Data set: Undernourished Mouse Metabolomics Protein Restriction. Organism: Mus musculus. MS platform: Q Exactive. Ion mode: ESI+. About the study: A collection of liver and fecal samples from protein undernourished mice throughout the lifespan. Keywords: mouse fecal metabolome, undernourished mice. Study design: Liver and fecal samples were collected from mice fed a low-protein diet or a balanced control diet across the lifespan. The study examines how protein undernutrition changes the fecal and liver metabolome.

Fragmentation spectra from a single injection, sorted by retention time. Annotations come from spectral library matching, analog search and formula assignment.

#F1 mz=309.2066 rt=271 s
[67.0543,46][C5H7+] [69.0697,29][C5H9+] [79.0542,57][C6H7+] [81.0698,100][C6H9+] [91.0542,39][C7H7+] [93.0698,50][C7H9+] [95.0852,38][C7H11+] [99.0801,36][C6H11O+] [105.0701,31][C8H9+] [107.0854,41][C8H11+] [109.0645,46][C7H9O+] [123.0803,32][C8H11O+] [147.0438,95][C9H7O2+] [156.0678,42] [202.0732,56] [273.1846,42][C18H25O2+] [291.1951,67][C18H27O3+] [309.2029,46][C18H29O4+ (precursor)]
The ion is C18H29O4+.

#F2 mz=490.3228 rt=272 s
[59.0493,100][C3H7O+] [70.0652,15] [72.0809,3] [73.0646,3] [84.0809,4] [86.0963,20] [87.0438,4][C4H7O2+] [89.0596,66][C4H9O2+] [103.0753,79][C5H11O2+] [117.0695,15][C9H9+] [120.0806,3] [133.0857,39][C6H13O3+] [147.1012,31][C7H15O3+] [177.1125,14][C8H17O4+] [221.1369,3] [265.1644,3] [473.2932,18][C21H45O11+] [490.3221,5][C21H48NO11+ (precursor)]
The ion is C21H48NO11+. Class: Organooxygen compounds.

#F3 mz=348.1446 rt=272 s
[86.0961,2] [89.0595,3] [107.0490,9][C7H7O+] [136.0617,3] [145.0647,3] [173.0593,3] [179.0852,3] [207.0806,5][C15H11O+] [210.0669,3] [221.0956,14][C16H13O+] [225.0907,16][C15H13O2+] [249.0905,21][C17H13O2+] [267.1010,38][C17H15O3+] [277.0850,5][C18H13O3+] [285.1119,7][C17H17O4+] [295.0960,100][C18H15O4+] [313.1063,16][C18H17O5+]
The ion is C18H22NO6+.

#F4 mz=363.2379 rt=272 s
[55.0545,29][C4H7+] [67.0543,34][C5H7+] [69.0698,25][C5H9+] [79.0541,32][C6H7+] [81.0698,100][C6H9+] [83.0853,14][C6H11+] [91.0543,18][C7H7+] [93.0698,33][C7H9+] [95.0854,39][C7H11+] [99.0803,58][C6H11O+] [105.0698,16][C8H9+] [107.0856,19][C8H11+] [109.1012,14][C8H13+] [119.0854,15][C9H11+] [121.1011,26][C9H13+] [273.1844,18][C18H25O2+] [291.1952,60][C18H27O3+] [309.2052,35][C18H29O4+]
Ion C18H35O7+, likely [M+H]+ of C18H34O7; structure open.

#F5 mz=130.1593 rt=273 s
[57.0700,7][C4H9+] [67.0543,1] [74.0236,13] [74.0963,8][C4H12N+] [77.9987,2] [84.0443,4] [84.0807,8] [85.0644,2] [86.0966,1] [87.0039,12] [88.1120,58][C5H14N+] [102.0913,1] [113.9637,1] [130.1590,100][C8H20N+ (precursor)]
The ion is C8H20N+. Class: Organonitrogen compounds.

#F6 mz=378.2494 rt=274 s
[55.0545,27][C4H7+] [57.0337,22][C3H5O+] [67.0543,39][C5H7+] [72.0807,74] [79.0542,31][C6H7+] [81.0698,31][C6H9+] [86.0963,46] [93.0699,27][C7H9+] [95.0855,28][C7H11+] [120.0807,100] [147.0440,42][C9H7O2+] [163.0388,68][C9H7O3+] [181.0495,35][C9H9O4+] [185.1646,25] [189.0546,28][C11H9O3+] [219.1494,43] [289.1796,40][C18H25O3+] [307.1898,32][C18H27O4+]
The ion is C18H36NO7+.

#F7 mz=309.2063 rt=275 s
[57.0337,8][C3H5O+] [67.0542,16][C5H7+] [69.0698,9][C5H9+] [79.0542,14][C6H7+] [81.0699,25][C6H9+] [91.0543,18][C7H7+] [93.0697,14][C7H9+] [95.0852,12][C7H11+] [99.0803,10][C6H11O+] [105.0699,10][C8H9+] [107.0856,12][C8H11+] [109.0649,12][C7H9O+] [119.0492,23][C8H7O+] [123.0805,9][C8H11O+] [147.0440,100][C9H7O2+] [273.1844,16][C18H25O2+] [291.1949,28][C18H27O3+] [309.2050,12][C18H29O4+ (precursor)]
The ion is C18H29O4+.

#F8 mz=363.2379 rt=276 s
[55.0544,34][C4H7+] [67.0542,42][C5H7+] [69.0700,25][C5H9+] [79.0541,37][C6H7+] [81.0698,100][C6H9+] [83.0853,18][C6H11+] [91.0543,22][C7H7+] [93.0698,39][C7H9+] [95.0854,37][C7H11+] [97.0648,18][C6H9O+] [99.0803,71][C6H11O+] [107.0855,29][C8H11+] [109.1011,20][C8H13+] [121.1011,25][C9H13+] [137.0960,38][C9H13O+] [273.1841,31][C18H25O2+] [291.1948,69][C18H27O3+] [309.2057,32][C18H29O4+]
Ion C18H35O7+, likely [M+H]+ of C18H34O7; structure open.

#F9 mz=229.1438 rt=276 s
[67.0542,16][C5H7+] [69.0698,8][C5H9+] [79.0541,9][C6H7+] [81.0698,43][C6H9+] [91.0541,21][C7H7+] [93.0698,8][C7H9+] [97.0647,10][C6H9O+] [105.0698,24][C8H9+] [107.0855,7][C8H11+] [119.0855,23][C9H11+] [121.1011,14][C9H13+] [123.1167,19][C9H15+] [147.1167,71][C11H15+] [157.1011,17][C12H13+] [165.1272,32][C11H17O+] [175.1115,18][C12H15O+] [193.1221,9][C12H17O2+] [229.1431,100][C12H21O4+ (precursor)]
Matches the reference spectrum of FA 12:2;O2: C12H20O4, ion [M+H]+. Compound class: fatty acid.

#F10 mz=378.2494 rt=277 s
[55.0544,33][C4H7+] [57.0336,34][C3H5O+] [67.0543,55][C5H7+] [72.0807,43] [79.0542,40][C6H7+] [81.0699,53][C6H9+] [86.0964,72] [93.0697,37][C7H9+] [95.0855,42][C7H11+] [109.0648,37][C7H9O+] [120.0807,100] [132.1020,57] [147.0440,92][C9H7O2+] [163.0388,76][C9H7O3+] [189.0543,33][C11H9O3+] [219.1498,40] [289.1794,53][C18H25O3+] [307.1900,42][C18H27O4+]
The ion is C18H36NO7+.

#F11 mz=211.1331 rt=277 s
[67.0543,32][C5H7+] [69.0699,16][C5H9+] [79.0541,23][C6H7+] [81.0698,83][C6H9+] [91.0542,42][C7H7+] [93.0698,18][C7H9+] [97.0648,19][C6H9O+] [105.0698,43][C8H9+] [107.0854,13][C8H11+] [119.0855,42][C9H11+] [121.1012,23][C9H13+] [123.1168,30][C9H15+] [129.0698,13][C10H9+] [133.1011,14][C10H13+] [147.1167,100][C11H15+] [157.1011,28][C12H13+] [165.1272,27][C11H17O+] [175.1116,27][C12H15O+]
The ion is C12H19O3+. May be an in-source fragment.

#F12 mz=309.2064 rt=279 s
[55.0545,28][C4H7+] [57.0337,23][C3H5O+] [67.0543,47][C5H7+] [79.0542,48][C6H7+] [81.0698,63][C6H9+] [91.0542,36][C7H7+] [93.0700,34][C7H9+] [95.0854,33][C7H11+] [105.0700,22][C8H9+] [107.0492,23][C7H7O+] [107.0855,27][C8H11+] [119.0489,23] [123.0803,24][C8H11O+] [137.0963,22][C9H13O+] [147.0441,100] [273.1841,42] [291.1950,72][C18H27O3+] [309.2040,28][C18H29O4+ (precursor)]
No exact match. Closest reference: FA 18:3;O2 ([M+H-H2O]+ 293.2111), shifted by +15.9949 (+O). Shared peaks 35, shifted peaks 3. Ion formula C18H29O4+. Probably an extra oxygen (hydroxylated or oxidized form); the site is not known. The scaffold is a hypothesis. May be an in-source fragment of F8.

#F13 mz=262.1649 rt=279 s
[67.0542,6][C5H7+] [69.0699,7][C5H9+] [79.0541,11][C6H7+] [81.0697,9][C6H9+] [93.0698,10][C7H9+] [95.0853,6][C7H11+] [106.0651,25] [107.0855,6][C8H11+] [121.1012,30][C9H13+] [127.0754,5][C7H11O2+] [135.1170,8][C10H15+] [139.1116,13][C9H15O+] [145.1011,6][C11H13+] [163.1116,13][C11H15O+] [181.1226,4][C11H17O2+] [209.1173,5][C12H17O3+] [227.1274,13][C12H19O4+] [245.1380,100][C12H21O5+]
The ion is C12H24NO5+.

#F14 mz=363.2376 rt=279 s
[55.0545,29][C4H7+] [67.0543,36][C5H7+] [69.0698,20][C5H9+] [79.0541,29][C6H7+] [81.0698,100][C6H9+] [91.0541,18][C7H7+] [93.0698,33][C7H9+] [95.0855,35][C7H11+] [99.0804,52][C6H11O+] [107.0854,21][C8H11+] [109.1011,17][C8H13+] [119.0856,15][C9H11+] [121.1011,21][C9H13+] [125.0959,14][C8H13O+] [137.0960,31][C9H13O+] [273.1851,25][C18H25O2+] [291.1952,61][C18H27O3+] [309.2061,27][C18H29O4+]
Ion C18H35O7+, likely [M+H]+ of C18H34O7; structure open.

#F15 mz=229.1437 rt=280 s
[67.0543,14][C5H7+] [69.0698,8][C5H9+] [79.0540,8][C6H7+] [81.0698,36][C6H9+] [91.0540,17][C7H7+] [93.0698,8][C7H9+] [97.0647,9][C6H9O+] [105.0698,20][C8H9+] [107.0854,8][C8H11+] [119.0854,20][C9H11+] [121.1011,13][C9H13+] [123.1167,16][C9H15+] [147.1167,68][C11H15+] [157.1010,16][C12H13+] [165.1272,30][C11H17O+] [175.1115,19][C12H15O+] [193.1222,11][C12H17O2+] [229.1431,100][C12H21O4+ (precursor)]
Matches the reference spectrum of FA 12:2;O2: C12H20O4, ion [M+H]+. The places of the oxygens and of any double bond are not determined. (fatty acid)

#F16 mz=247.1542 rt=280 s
[67.0543,9][C5H7+] [69.0699,6][C5H9+] [81.0698,26][C6H9+] [91.0542,13][C7H7+] [93.0699,5][C7H9+] [97.0647,7][C6H9O+] [105.0699,12][C8H9+] [107.0855,5][C8H11+] [119.0855,15][C9H11+] [121.1012,10][C9H13+] [123.1168,12][C9H15+] [147.1167,51][C11H15+] [157.1012,13][C12H13+] [165.1272,23][C11H17O+] [175.1116,14][C12H15O+] [193.1222,12][C12H17O2+] [211.1326,5][C12H19O3+] [229.1431,100][C12H21O4+]
Ion C12H23O5+, likely [M+H]+ of C12H22O5; structure open.
Ranked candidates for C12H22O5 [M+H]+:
0.43 3-hydroxydodecanedioic acid, O=C(O)CCCCCCCCC(O)CC(=O)O
0.08 6-hydroxydodecanedioic acid, O=C(O)CCCCCC(O)CCCCC(=O)O
0.05 5-hydroxydodecanedioic acid, O=C(O)CCCCCCC(O)CCCC(=O)O
0.44 not listed

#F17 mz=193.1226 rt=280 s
[67.0542,27][C5H7+] [69.0699,27][C5H9+] [79.0543,27][C6H7+] [81.0698,44][C6H9+] [91.0543,52][C7H7+] [93.0697,24][C7H9+] [95.0491,16][C6H7O+] [95.0856,14][C7H11+] [97.0648,31][C6H9O+] [105.0699,55][C8H9+] [109.0647,28][C7H9O+] [119.0856,50][C9H11+] [133.1011,53][C10H13+] [147.1167,100][C11H15+] [149.0959,18][C10H13O+] [157.1012,52][C12H13+] [175.1117,84][C12H15O+] [193.1221,76][C12H17O2+ (precursor)]
The ion is C12H17O2+. May be an in-source fragment.

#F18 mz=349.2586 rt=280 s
[55.0545,27][C4H7+] [67.0543,57][C5H7+] [69.0698,35][C5H9+] [71.0492,22][C4H7O+] [79.0542,39][C6H7+] [81.0698,64][C6H9+] [83.0853,27][C6H11+] [91.0542,21][C7H7+] [93.0698,58][C7H9+] [95.0855,51][C7H11+] [105.0699,23][C8H9+] [107.0854,30][C8H11+] [121.1011,53][C9H13+] [135.1169,35][C10H15+] [277.2159,100] [295.2267,55][C18H31O3+] [296.0995,38] [313.2374,23][C18H33O4+]
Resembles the [M+H]+ spectrum of FA 18:1;O2 (m/z 315.2530); the precursor differs by +H2O2. 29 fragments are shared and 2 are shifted. Ion C18H37O6+, neutral C18H36O6. The formula is firmer than the structure.

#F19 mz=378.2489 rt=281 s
[55.0545,50][C4H7+] [57.0337,48][C3H5O+] [67.0543,82][C5H7+] [69.0698,61][C5H9+] [79.0541,65][C6H7+] [81.0334,46][C5H5O+] [81.0698,78][C6H9+] [91.0540,47][C7H7+] [93.0698,57][C7H9+] [95.0855,53][C7H11+] [97.0648,68][C6H9O+] [109.0650,44][C7H9O+] [123.0805,46][C8H11O+] [147.0439,83][C9H7O2+] [163.0388,74][C9H7O3+] [289.1796,100][C18H25O3+] [307.1902,69][C18H27O4+] [325.1999,58][C18H29O5+]
The ion is C18H36NO7+.

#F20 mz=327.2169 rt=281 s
[55.0544,32][C4H7+] [57.0336,21][C3H5O+] [67.0542,39][C5H7+] [69.0699,24][C5H9+] [79.0541,31][C6H7+] [81.0698,61][C6H9+] [91.0541,26][C7H7+] [93.0697,34][C7H9+] [95.0492,24][C6H7O+] [95.0853,37][C7H11+] [105.0698,24][C8H9+] [107.0854,26][C8H11+] [109.0645,23][C7H9O+] [119.0855,19][C9H11+] [123.0802,27][C8H11O+] [273.1846,31][C18H25O2+] [291.1951,100][C18H27O3+] [309.2057,23][C18H29O4+]
The ion is C18H31O5+.

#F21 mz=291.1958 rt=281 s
[55.0545,23][C4H7+] [67.0543,29][C5H7+] [79.0541,29][C6H7+] [81.0699,41][C6H9+] [91.0542,28][C7H7+] [93.0698,31][C7H9+] [95.0490,21][C6H7O+] [95.0856,24][C7H11+] [105.0698,28][C8H9+] [107.0856,18][C8H11+] [109.0647,58][C7H9O+] [119.0853,18][C9H11+] [131.0855,23][C10H11+] [135.0802,27][C9H11O+] [145.1012,20][C11H13+] [149.0962,16][C10H13O+] [273.1844,47][C18H25O2+] [291.1951,100][C18H27O3+ (precursor)]
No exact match. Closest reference: FA 18:3;O2 ([M+H-H2O]+ 293.2111), shifted by -2.0157 (-H2). (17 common, 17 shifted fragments) Ion formula C18H27O3+. The formula is firmer than the structure. Co-elutes with F20, which gives this ion as a fragment: possibly formed in the source.

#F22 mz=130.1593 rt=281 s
[57.0701,8][C4H9+] [74.0236,12] [74.0964,9][C4H12N+] [77.9987,3] [84.0443,3] [84.0807,8] [85.0646,2] [86.0963,2] [87.0039,11] [88.1120,55][C5H14N+] [103.0541,2] [113.9637,2] [130.1590,100][C8H20N+ (precursor)]
The ion is C8H20N+. Class: Organonitrogen compounds.

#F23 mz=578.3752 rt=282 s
[59.0493,100][C3H7O+] [70.0652,14] [72.0809,5] [84.0808,4] [86.0963,23] [87.0440,5][C4H7O2+] [89.0596,82][C4H9O2+] [103.0753,79][C5H11O2+] [120.0809,9] [133.0859,47][C6H13O3+] [136.0757,6] [147.1013,30][C7H15O3+] [177.1120,22][C8H17O4+] [180.1020,10][C10H14NO2+] [191.1283,5][C9H19O4+] [221.1379,4][C10H21O5+] [561.3466,10][C25H53O13+] [578.3712,11][C25H56NO13+ (precursor)]
The ion is C25H56NO13+. Class: Organooxygen compounds.

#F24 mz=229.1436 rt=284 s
[67.0543,40][C5H7+] [69.0698,9][C5H9+] [79.0541,8][C6H7+] [81.0698,41][C6H9+] [91.0541,18][C7H7+] [93.0698,9][C7H9+] [105.0699,21][C8H9+] [109.1012,26][C8H13+] [119.0855,22][C9H11+] [121.1012,11][C9H13+] [123.1168,19][C9H15+] [133.1011,8][C10H13+] [147.1167,66][C11H15+] [157.1011,15][C12H13+] [165.1273,29][C11H17O+] [175.1116,17][C12H15O+] [193.1221,9][C12H17O2+] [229.1432,100][C12H21O4+ (precursor)]
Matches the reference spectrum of FA 12:2;O2: C12H20O4, ion [M+H]+. The places of the oxygens and of any double bond are not determined. (fatty acid)

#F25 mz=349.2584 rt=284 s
[55.0544,28][C4H7+] [67.0543,43][C5H7+] [69.0699,31][C5H9+] [79.0542,29][C6H7+] [81.0698,65][C6H9+] [83.0854,29][C6H11+] [91.0541,19][C7H7+] [93.0698,46][C7H9+] [95.0854,42][C7H11+] [105.0699,16][C8H9+] [107.0855,28][C8H11+] [121.1011,34][C9H13+] [133.1011,19] [135.1167,31][C10H15+] [147.1166,18][C11H15+] [277.2158,100] [295.2261,51][C18H31O3+] [313.2372,21][C18H33O4+]
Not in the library, but it fragments like FA 18:1;O2 offset by +34.0055 = +H2O2. (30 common, 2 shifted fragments) Formula C18H36O6, [M+H]+. The link is tentative.

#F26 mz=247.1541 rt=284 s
[67.0543,29][C5H7+] [81.0698,32][C6H9+] [91.0542,16][C7H7+] [93.0698,8][C7H9+] [97.0648,8][C6H9O+] [105.0699,19][C8H9+] [107.0855,8][C8H11+] [109.0648,7][C7H9O+] [109.1011,17][C8H13+] [119.0855,19][C9H11+] [121.1012,10][C9H13+] [123.1167,14][C9H15+] [147.1167,57][C11H15+] [157.1011,15][C12H13+] [165.1273,26][C11H17O+] [175.1116,17][C12H15O+] [193.1223,14][C12H17O2+] [229.1432,100][C12H21O4+]
Ion C12H23O5+, likely [M+H]+ of C12H22O5; structure open.
Ranked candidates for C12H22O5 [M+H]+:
0.30 3-hydroxydodecanedioic acid, O=C(O)CCCCCCCCC(O)CC(=O)O
0.08 6-hydroxydodecanedioic acid, O=C(O)CCCCCC(O)CCCCC(=O)O
0.05 5-hydroxydodecanedioic acid, O=C(O)CCCCCCC(O)CCCC(=O)O
0.57 not listed

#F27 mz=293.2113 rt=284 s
[55.0544,17][C4H7+] [67.0543,49][C5H7+] [69.0698,22][C5H9+] [79.0542,41][C6H7+] [81.0698,100][C6H9+] [91.0541,23][C7H7+] [93.0698,29][C7H9+] [95.0491,44][C6H7O+] [95.0854,25][C7H11+] [105.0699,27][C8H9+] [107.0855,19][C8H11+] [109.0648,48][C7H9O+] [119.0856,21][C9H11+] [120.0807,40] [123.0807,14][C8H11O+] [147.1168,19][C11H15+] [275.2005,56][C18H27O2+] [293.2109,95][C18H29O3+ (precursor)]
The ion is best explained as C18H29O3+.

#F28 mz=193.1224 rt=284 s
[67.0543,34][C5H7+] [69.0698,42][C5H9+] [79.0542,30][C6H7+] [81.0698,41][C6H9+] [91.0541,47][C7H7+] [93.0699,27][C7H9+] [97.0647,20][C6H9O+] [105.0697,55][C8H9+] [107.0855,16][C8H11+] [109.0644,36][C7H9O+] [119.0855,46][C9H11+] [129.0696,18][C10H9+] [133.1013,53][C10H13+] [147.1167,100][C11H15+] [149.0958,16][C10H13O+] [157.1012,47][C12H13+] [175.1118,83][C12H15O+] [193.1218,83][C12H17O2+ (precursor)]
The ion is C12H17O2+. May be an in-source fragment.

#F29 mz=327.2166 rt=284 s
[57.0337,42] [67.0543,46][C5H7+] [69.0699,36][C5H9+] [71.0491,29][C4H7O+] [79.0542,43][C6H7+] [81.0698,79][C6H9+] [91.0541,33][C7H7+] [93.0699,48][C7H9+] [95.0855,42][C7H11+] [97.0648,50][C6H9O+] [99.0804,70][C6H11O+] [105.0698,35][C8H9+] [109.0648,27][C7H9O+] [119.0855,27][C9H11+] [123.0804,31][C8H11O+] [273.1843,40][C18H25O2+] [291.1949,100][C18H27O3+] [309.2056,34][C18H29O4+]
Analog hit: FA 18:2;O3 | [M+H-H2O]+ | delta +15.9949 | +O. (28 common, 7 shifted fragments) That gives C18H31O5+. Most simply an extra oxygen (hydroxylated or oxidized form), position undetermined. The scaffold is a hypothesis.
